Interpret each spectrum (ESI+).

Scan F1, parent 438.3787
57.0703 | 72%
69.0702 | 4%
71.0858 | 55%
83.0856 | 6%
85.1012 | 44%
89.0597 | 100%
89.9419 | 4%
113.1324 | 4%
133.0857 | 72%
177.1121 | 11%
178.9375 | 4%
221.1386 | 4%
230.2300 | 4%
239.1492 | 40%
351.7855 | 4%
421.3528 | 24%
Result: Likely formula C23H48O6 ([M+NH4]+, ion C23H52NO6+). Likely class: Organooxygen compounds. Elutes at 422 s.
Fragment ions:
  57.0703 C4H9+
  69.0702 C5H9+
  71.0858 C5H11+
  83.0856 C6H11+
  85.1012 C6H13+
  113.1324 C8H17+
  239.1492 C10H23O6+ loss of C13H29N
  421.3528 C23H49O6+ loss of NH3
Structure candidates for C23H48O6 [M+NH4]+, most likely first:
  2-[2-[2-[2-(2-tridecoxyethoxy)ethoxy]ethoxy]ethoxy]ethanol, CCCCCCCCCCCCCOCCOCCOCCOCCOCCO (30%)
  not listed (70%)

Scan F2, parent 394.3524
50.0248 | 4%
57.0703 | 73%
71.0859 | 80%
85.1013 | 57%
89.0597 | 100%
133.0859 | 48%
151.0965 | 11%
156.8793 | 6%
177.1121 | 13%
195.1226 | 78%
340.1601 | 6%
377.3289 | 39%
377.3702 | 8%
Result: Likely formula C21H44O5 ([M+NH4]+, ion C21H48NO5+). Likely class: Organooxygen compounds. Elutes at 426 s.
Fragment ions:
  57.0703 C4H9+
  71.0859 C5H11+
  85.1013 C6H13+
  151.0965 C6H15O4+
  195.1226 C8H19O5+ loss of C13H29N
Structure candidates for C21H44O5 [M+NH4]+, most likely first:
  2-[2-[2-(2-tridecoxyethoxy)ethoxy]ethoxy]ethanol, CCCCCCCCCCCCCOCCOCCOCCOCCO (30%)
  2-[2-[2-[2-(11-methyldodecoxy)ethoxy]ethoxy]ethoxy]ethanol, CC(C)CCCCCCCCCCOCCOCCOCCOCCO (5%)
  not listed (65%)

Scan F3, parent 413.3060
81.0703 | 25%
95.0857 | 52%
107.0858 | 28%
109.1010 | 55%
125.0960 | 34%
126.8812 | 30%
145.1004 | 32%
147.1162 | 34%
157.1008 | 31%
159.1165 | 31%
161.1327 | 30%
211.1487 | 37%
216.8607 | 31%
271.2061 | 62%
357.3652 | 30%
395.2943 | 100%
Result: Best ion formula, uncertain: C27H41O3+. Likely class: Steroids and steroid derivatives. Elutes at 406 s.
Fragment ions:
  81.0703 C6H9+
  95.0857 C7H11+
  107.0858 C8H11+
  109.1010 C8H13+
  125.0960 C8H13O+
  145.1004 C11H13+
  147.1162 C11H15+
  157.1008 C12H13+
  159.1165 C12H15+
  161.1327 C12H17+
  211.1487 C16H19+
  271.2061 C19H27O+ loss of C8H14O2
  395.2943 C27H39O2+ loss of H2O

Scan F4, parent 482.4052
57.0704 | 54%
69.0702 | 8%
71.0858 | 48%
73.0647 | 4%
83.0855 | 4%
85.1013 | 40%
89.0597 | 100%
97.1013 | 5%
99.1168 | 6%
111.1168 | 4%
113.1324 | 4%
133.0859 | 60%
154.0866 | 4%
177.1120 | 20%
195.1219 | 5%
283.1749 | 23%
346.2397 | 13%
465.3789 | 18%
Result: Likely formula C25H52O7 ([M+NH4]+, ion C25H56NO7+). Likely class: Organooxygen compounds. Elutes at 421 s.
Fragment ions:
  57.0704 C4H9+
  69.0702 C5H9+
  71.0858 C5H11+
  85.1013 C6H13+
  97.1013 C7H13+
  99.1168 C7H15+
  113.1324 C8H17+
  195.1219 C8H19O5+
  283.1749 C12H27O7+ loss of C13H29N
  465.3789 C25H53O7+ loss of NH3
Structure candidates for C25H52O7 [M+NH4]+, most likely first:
  CCCCCCCCCCCCCOCCOCCOCCOCCOCCOCCO (30%)
  CC(C)CCCCCCCCCCOCCOCCOCCOCCOCCOCCO (11%)
  not listed (59%)

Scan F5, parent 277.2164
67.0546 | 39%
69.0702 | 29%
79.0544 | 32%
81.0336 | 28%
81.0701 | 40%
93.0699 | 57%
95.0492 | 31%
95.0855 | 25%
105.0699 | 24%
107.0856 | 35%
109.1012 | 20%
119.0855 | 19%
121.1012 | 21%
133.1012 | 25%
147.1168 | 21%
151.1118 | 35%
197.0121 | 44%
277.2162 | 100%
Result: Ion formula C18H29O2+; adduct and structure open. Elutes at 396 s.
Fragment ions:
  67.0546 C5H7+
  69.0702 C5H9+
  79.0544 C6H7+ loss of C12H22O2
  81.0336 C5H5O+ loss of C13H24O
  81.0701 C6H9+ loss of C12H20O2
  93.0699 C7H9+ loss of C11H20O2
  95.0492 C6H7O+ loss of C12H22O
  95.0855 C7H11+ loss of C11H18O2
  105.0699 C8H9+ loss of C10H20O2
  107.0856 C8H11+ loss of C10H18O2
  109.1012 C8H13+ loss of C10H16O2
  119.0855 C9H11+ loss of C9H18O2
  121.1012 C9H13+ loss of C9H16O2
  133.1012 C10H13+ loss of C8H16O2
  147.1168 C11H15+ loss of C7H14O2
  151.1118 C10H15O+ loss of C8H14O
  277.2162 C18H29O2+ precursor

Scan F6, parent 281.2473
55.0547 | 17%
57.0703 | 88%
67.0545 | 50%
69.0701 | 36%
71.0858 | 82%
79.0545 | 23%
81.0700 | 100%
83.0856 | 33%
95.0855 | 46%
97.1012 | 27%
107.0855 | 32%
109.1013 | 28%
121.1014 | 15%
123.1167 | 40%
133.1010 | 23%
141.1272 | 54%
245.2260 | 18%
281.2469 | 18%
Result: Ion formula C18H33O2+; adduct and structure open. Likely class: Fatty Acyls. Elutes at 432 s.
Fragment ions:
  55.0547 C4H7+
  57.0703 C4H9+
  67.0545 C5H7+
  69.0701 C5H9+
  71.0858 C5H11+
  79.0545 C6H7+
  81.0700 C6H9+
  83.0856 C6H11+ loss of C12H22O2
  95.0855 C7H11+ loss of C11H22O2
  97.1012 C7H13+ loss of C11H20O2
  107.0855 C8H11+ loss of C10H22O2
  109.1013 C8H13+ loss of C10H20O2
  121.1014 C9H13+ loss of C9H20O2
  123.1167 C9H15+ loss of C9H18O2
  133.1010 C10H13+ loss of C8H20O2
  141.1272 C9H17O+ loss of C9H16O
  245.2260 C18H29+ loss of 2 H2O
  281.2469 C18H33O2+ precursor

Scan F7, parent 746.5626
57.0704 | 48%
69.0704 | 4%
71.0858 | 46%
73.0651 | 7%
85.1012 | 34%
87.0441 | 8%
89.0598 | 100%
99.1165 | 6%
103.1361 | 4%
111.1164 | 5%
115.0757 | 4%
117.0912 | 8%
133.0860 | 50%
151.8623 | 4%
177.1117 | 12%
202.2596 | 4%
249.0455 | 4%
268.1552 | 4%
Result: Likely formula C37H76O13 ([M+NH4]+, ion C37H80NO13+). Likely class: Organooxygen compounds. Elutes at 417 s.
Fragment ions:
  57.0704 C4H9+
  71.0858 C5H11+
  73.0651 C4H9O+
  85.1012 C6H13+
  87.0441 C4H7O2+
  89.0598 C4H9O2+
  99.1165 C7H15+
  111.1164 C8H15+
  117.0912 C6H13O2+
  133.0860 C6H13O3+
  177.1117 C8H17O4+
Structure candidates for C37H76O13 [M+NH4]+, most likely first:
  CCCCCCCCCCCCCOCCOCCOCCOCCOCCOCCOCCOCCOCCOCCOCCOCCO (30%)
  CC(C)CCCCCCCCCCOCCOCCOCCOCCOCCOCCOCCOCCOCCOCCOCCOCCO (6%)
  not listed (64%)

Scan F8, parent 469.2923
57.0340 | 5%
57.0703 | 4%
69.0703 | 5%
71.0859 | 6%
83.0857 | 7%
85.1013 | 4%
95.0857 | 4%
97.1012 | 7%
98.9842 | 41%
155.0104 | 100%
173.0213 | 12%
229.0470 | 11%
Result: [M+H]+ of LPG O-16:1, C22H45O8P. Elutes at 395 s.
Fragment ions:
  57.0340 C3H5O+
  57.0703 C4H9+
  69.0703 C5H9+
  71.0859 C5H11+
  83.0857 C6H11+
  85.1013 C6H13+
  97.1012 C7H13+
  98.9842 H4O4P+
  155.0104 C3H8O5P+
  173.0213 C3H10O6P+
  229.0470 C6H14O7P+

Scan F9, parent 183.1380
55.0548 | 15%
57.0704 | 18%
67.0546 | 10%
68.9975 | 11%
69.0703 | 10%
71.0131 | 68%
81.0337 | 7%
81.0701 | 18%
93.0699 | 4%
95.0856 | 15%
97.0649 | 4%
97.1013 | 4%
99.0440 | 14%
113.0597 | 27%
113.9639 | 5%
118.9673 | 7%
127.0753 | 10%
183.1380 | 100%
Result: Ion formula C11H19O2+; adduct and structure open. Elutes at 414 s.
Fragment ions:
  55.0548 C4H7+ loss of C7H12O2
  57.0704 C4H9+ loss of C7H10O2
  67.0546 C5H7+ loss of C6H12O2
  68.9975 C3HO2+ loss of C8H18
  69.0703 C5H9+ loss of C6H10O2
  71.0131 C3H3O2+ loss of C8H16
  81.0337 C5H5O+ loss of C6H14O
  81.0701 C6H9+ loss of C5H10O2
  93.0699 C7H9+ loss of C4H10O2
  95.0856 C7H11+ loss of C4H8O2
  97.0649 C6H9O+ loss of C5H10O
  97.1013 C7H13+ loss of C4H6O2
  99.0440 C5H7O2+ loss of C6H12
  113.0597 C6H9O2+ loss of C5H10
  127.0753 C7H11O2+ loss of C4H8
  183.1380 C11H19O2+ precursor

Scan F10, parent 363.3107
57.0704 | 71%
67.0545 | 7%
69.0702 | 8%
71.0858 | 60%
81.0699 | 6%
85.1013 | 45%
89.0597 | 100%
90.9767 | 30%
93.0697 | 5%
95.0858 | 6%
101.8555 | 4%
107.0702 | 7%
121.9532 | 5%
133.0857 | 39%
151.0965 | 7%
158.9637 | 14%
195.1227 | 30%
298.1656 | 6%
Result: Level 3: C20H42O5 | [M+H]+ | 3,6,9,12-Tetraoxatetracosan-1-ol or isomer | C(COCCOCCOCCO)OCCCCCCCCCCCC The spectrum does not place double bonds or branches. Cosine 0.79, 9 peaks. Elutes at 407 s.
Fragment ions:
  57.0704 C4H9+
  69.0702 C5H9+
  71.0858 C5H11+
  85.1013 C6H13+
  107.0702 C4H11O3+
  151.0965 C6H15O4+
  195.1227 C8H19O5+ loss of C12H24

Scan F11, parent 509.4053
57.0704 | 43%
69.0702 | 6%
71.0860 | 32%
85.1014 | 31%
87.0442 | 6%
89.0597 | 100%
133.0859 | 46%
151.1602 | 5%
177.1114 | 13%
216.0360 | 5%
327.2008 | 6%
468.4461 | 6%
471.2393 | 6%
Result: Likely formula C27H56O8 ([M+H]+, ion C27H57O8+). Likely class: Organooxygen compounds. Elutes at 429 s.
Fragment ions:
  57.0704 C4H9+
  69.0702 C5H9+
  71.0860 C5H11+
  85.1014 C6H13+
  87.0442 C4H7O2+
  327.2008 C14H31O8+ loss of C13H26
Structure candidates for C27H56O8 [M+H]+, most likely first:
  CCCCCCCCCCCCCOCCOCCOCCOCCOCCOCCOCCO (30%)
  CC(C)CCCCCCCCCCOCCOCCOCCOCCOCCOCCOCCO (10%)
  not listed (60%)

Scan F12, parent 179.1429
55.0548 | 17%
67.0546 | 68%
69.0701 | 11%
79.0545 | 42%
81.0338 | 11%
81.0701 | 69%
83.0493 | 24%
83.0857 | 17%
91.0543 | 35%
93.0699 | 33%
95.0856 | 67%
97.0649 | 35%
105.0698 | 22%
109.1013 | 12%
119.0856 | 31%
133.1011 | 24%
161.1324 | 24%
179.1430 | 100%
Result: Ion formula C12H19O+; adduct and structure open. Elutes at 391 s.
Fragment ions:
  55.0548 C4H7+ loss of C8H12O
  67.0546 C5H7+ loss of C7H12O
  69.0701 C5H9+ loss of C7H10O
  79.0545 C6H7+ loss of C6H12O
  81.0338 C5H5O+ loss of C7H14
  81.0701 C6H9+ loss of C6H10O
  83.0493 C5H7O+ loss of C7H12
  83.0857 C6H11+ loss of C6H8O
  91.0543 C7H7+ loss of C5H12O
  93.0699 C7H9+ loss of C5H10O
  95.0856 C7H11+ loss of C5H8O
  97.0649 C6H9O+ loss of C6H10
  105.0698 C8H9+ loss of C4H10O
  109.1013 C8H13+ loss of C4H6O
  119.0856 C9H11+ loss of C3H8O
  133.1011 C10H13+ loss of C2H6O
  161.1324 C12H17+ loss of H2O
  179.1430 C12H19O+ precursor

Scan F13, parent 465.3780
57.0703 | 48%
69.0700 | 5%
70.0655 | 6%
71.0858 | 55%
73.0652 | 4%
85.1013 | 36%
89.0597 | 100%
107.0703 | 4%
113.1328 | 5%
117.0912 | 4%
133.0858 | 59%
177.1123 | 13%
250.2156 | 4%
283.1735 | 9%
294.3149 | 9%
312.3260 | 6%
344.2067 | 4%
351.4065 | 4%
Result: Likely formula C25H52O7 ([M+H]+, ion C25H53O7+). Likely class: Organooxygen compounds. Elutes at 428 s.
Fragment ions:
  57.0703 C4H9+
  69.0700 C5H9+
  71.0858 C5H11+
  85.1013 C6H13+
  107.0703 C4H11O3+
  113.1328 C8H17+
Structure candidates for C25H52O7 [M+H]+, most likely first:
  CCCCCCCCCCCCCOCCOCCOCCOCCOCCOCCO (30%)
  CC(C)CCCCCCCCCCOCCOCCOCCOCCOCCOCCO (12%)
  not listed (58%)

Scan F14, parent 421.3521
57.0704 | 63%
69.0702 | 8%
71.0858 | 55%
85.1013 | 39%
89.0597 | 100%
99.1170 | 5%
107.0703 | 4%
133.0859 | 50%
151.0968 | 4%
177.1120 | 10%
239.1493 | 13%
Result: Likely formula C23H48O6 ([M+H]+, ion C23H49O6+). Likely class: Organooxygen compounds. Elutes at 426 s.
Fragment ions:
  57.0704 C4H9+
  69.0702 C5H9+
  71.0858 C5H11+
  85.1013 C6H13+
  99.1170 C7H15+
  107.0703 C4H11O3+
  239.1493 C10H23O6+ loss of C13H26
Structure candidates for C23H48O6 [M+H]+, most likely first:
  2-[2-[2-[2-(2-tridecoxyethoxy)ethoxy]ethoxy]ethoxy]ethanol, CCCCCCCCCCCCCOCCOCCOCCOCCOCCO (48%)
  not listed (52%)

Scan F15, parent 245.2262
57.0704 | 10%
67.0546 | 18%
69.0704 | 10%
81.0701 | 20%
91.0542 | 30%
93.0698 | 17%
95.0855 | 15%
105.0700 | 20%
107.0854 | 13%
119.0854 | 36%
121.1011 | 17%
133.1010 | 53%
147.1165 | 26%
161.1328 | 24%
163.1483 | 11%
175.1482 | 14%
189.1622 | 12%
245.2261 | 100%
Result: Ion formula C18H29+; adduct and structure open. Elutes at 433 s.
Fragment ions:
  57.0704 C4H9+ loss of C14H20
  67.0546 C5H7+ loss of C13H22
  69.0704 C5H9+ loss of C13H20
  81.0701 C6H9+ loss of C12H20
  91.0542 C7H7+ loss of C11H22
  93.0698 C7H9+ loss of C11H20
  95.0855 C7H11+ loss of C11H18
  105.0700 C8H9+ loss of C10H20
  107.0854 C8H11+ loss of C10H18
  119.0854 C9H11+ loss of C9H18
  121.1011 C9H13+ loss of C9H16
  133.1010 C10H13+ loss of C8H16
  147.1165 C11H15+ loss of C7H14
  161.1328 C12H17+ loss of C6H12
  163.1483 C12H19+ loss of C6H10
  175.1482 C13H19+ loss of C5H10
  245.2261 C18H29+ precursor

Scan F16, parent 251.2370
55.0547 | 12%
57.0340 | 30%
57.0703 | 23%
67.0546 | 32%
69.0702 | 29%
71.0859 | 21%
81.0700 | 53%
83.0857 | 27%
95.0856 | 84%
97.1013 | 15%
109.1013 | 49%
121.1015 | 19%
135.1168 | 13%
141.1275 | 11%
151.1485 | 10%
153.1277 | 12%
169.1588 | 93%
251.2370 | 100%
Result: Ion formula C17H31O+; adduct and structure open. Likely class: Organooxygen compounds. Elutes at 415 s.
Fragment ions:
  55.0547 C4H7+ loss of C13H24O
  57.0340 C3H5O+ loss of C14H26
  57.0703 C4H9+ loss of C13H22O
  67.0546 C5H7+ loss of C12H24O
  69.0702 C5H9+ loss of C12H22O
  71.0859 C5H11+ loss of C12H20O
  81.0700 C6H9+ loss of C11H22O
  83.0857 C6H11+ loss of C11H20O
  95.0856 C7H11+ loss of C10H20O
  97.1013 C7H13+ loss of C10H18O
  109.1013 C8H13+ loss of C9H18O
  121.1015 C9H13+ loss of C8H18O
  135.1168 C10H15+ loss of C7H16O
  141.1275 C9H17O+ loss of C8H14
  151.1485 C11H19+ loss of C6H12O
  153.1277 C10H17O+ loss of C7H14
  169.1588 C11H21O+ loss of C6H10
  251.2370 C17H31O+ precursor

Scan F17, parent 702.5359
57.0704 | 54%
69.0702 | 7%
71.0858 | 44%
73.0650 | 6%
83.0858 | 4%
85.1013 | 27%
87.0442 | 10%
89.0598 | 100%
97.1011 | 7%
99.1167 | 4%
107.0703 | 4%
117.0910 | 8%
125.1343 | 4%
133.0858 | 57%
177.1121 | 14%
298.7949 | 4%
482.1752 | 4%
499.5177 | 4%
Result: Likely formula C35H72O12 ([M+NH4]+, ion C35H76NO12+). Likely class: Organooxygen compounds. Elutes at 416 s.
Fragment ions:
  57.0704 C4H9+
  69.0702 C5H9+
  71.0858 C5H11+
  73.0650 C4H9O+
  83.0858 C6H11+
  85.1013 C6H13+
  87.0442 C4H7O2+
  89.0598 C4H9O2+
  97.1011 C7H13+
  99.1167 C7H15+
  107.0703 C4H11O3+
  117.0910 C6H13O2+
  133.0858 C6H13O3+
  177.1121 C8H17O4+
Structure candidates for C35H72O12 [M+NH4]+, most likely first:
  CCCCCCCCCCCCCOCCOCCOCCOCCOCCOCCOCCOCCOCCOCCOCCO (30%)
  CC(C)CCCCCCCCCCOCCOCCOCCOCCOCCOCCOCCOCCOCCOCCOCCO (8%)
  not listed (62%)

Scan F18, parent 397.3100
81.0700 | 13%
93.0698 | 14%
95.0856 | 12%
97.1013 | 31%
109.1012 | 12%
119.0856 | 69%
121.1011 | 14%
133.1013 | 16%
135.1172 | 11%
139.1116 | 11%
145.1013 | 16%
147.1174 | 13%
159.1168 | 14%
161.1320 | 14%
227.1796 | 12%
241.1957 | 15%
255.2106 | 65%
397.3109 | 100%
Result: Ion formula C27H41O2+; adduct and structure open. Likely class: Steroids and steroid derivatives. Elutes at 396 s.
Fragment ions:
  81.0700 C6H9+
  93.0698 C7H9+
  95.0856 C7H11+
  97.1013 C7H13+
  109.1012 C8H13+
  119.0856 C9H11+
  121.1011 C9H13+
  133.1013 C10H13+
  135.1172 C10H15+
  139.1116 C9H15O+
  145.1013 C11H13+
  147.1174 C11H15+
  159.1168 C12H15+
  161.1320 C12H17+
  227.1796 C17H23+ loss of C10H18O2
  241.1957 C18H25+ loss of C9H16O2
  255.2106 C19H27+ loss of C8H14O2
  397.3109 C27H41O2+ precursor

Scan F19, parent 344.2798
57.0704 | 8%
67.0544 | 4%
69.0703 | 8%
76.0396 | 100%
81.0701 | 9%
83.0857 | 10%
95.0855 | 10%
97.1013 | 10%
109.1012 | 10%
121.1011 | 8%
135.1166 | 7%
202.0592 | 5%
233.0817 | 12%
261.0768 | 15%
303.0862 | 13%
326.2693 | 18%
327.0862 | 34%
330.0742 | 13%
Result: Ion formula C19H38NO4+; adduct and structure open. Likely class: Carboxylic acids and derivatives. Elutes at 410 s.
Fragment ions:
  57.0704 C4H9+
  67.0544 C5H7+
  69.0703 C5H9+
  76.0396 C2H6NO2+
  81.0701 C6H9+
  83.0857 C6H11+
  95.0855 C7H11+
  97.1013 C7H13+
  109.1012 C8H13+
  121.1011 C9H13+
  135.1166 C10H15+
  326.2693 C19H36NO3+ loss of H2O

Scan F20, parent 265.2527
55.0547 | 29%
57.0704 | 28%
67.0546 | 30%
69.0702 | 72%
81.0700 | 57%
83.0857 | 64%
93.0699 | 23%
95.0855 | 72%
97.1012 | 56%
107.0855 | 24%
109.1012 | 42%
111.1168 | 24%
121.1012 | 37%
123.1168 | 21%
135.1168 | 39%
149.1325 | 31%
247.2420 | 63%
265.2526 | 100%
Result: Ion formula C18H33O+; adduct and structure open. Likely class: Fatty Acyls. Elutes at 418 s.
Fragment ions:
  55.0547 C4H7+
  57.0704 C4H9+
  67.0546 C5H7+ loss of C13H26O
  69.0702 C5H9+ loss of C13H24O
  81.0700 C6H9+ loss of C12H24O
  83.0857 C6H11+ loss of C12H22O
  93.0699 C7H9+ loss of C11H24O
  95.0855 C7H11+ loss of C11H22O
  97.1012 C7H13+ loss of C11H20O
  107.0855 C8H11+ loss of C10H22O
  109.1012 C8H13+ loss of C10H20O
  111.1168 C8H15+ loss of C10H18O
  121.1012 C9H13+ loss of C9H20O
  123.1168 C9H15+ loss of C9H18O
  135.1168 C10H15+ loss of C8H18O
  149.1325 C11H17+ loss of C7H16O
  247.2420 C18H31+ loss of H2O
  265.2526 C18H33O+ precursor

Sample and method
MS platform: Q Exactive
Study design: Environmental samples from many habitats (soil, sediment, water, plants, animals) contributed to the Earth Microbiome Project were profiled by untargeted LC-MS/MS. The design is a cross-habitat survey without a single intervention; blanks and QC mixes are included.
Run type: pooled QC
Method: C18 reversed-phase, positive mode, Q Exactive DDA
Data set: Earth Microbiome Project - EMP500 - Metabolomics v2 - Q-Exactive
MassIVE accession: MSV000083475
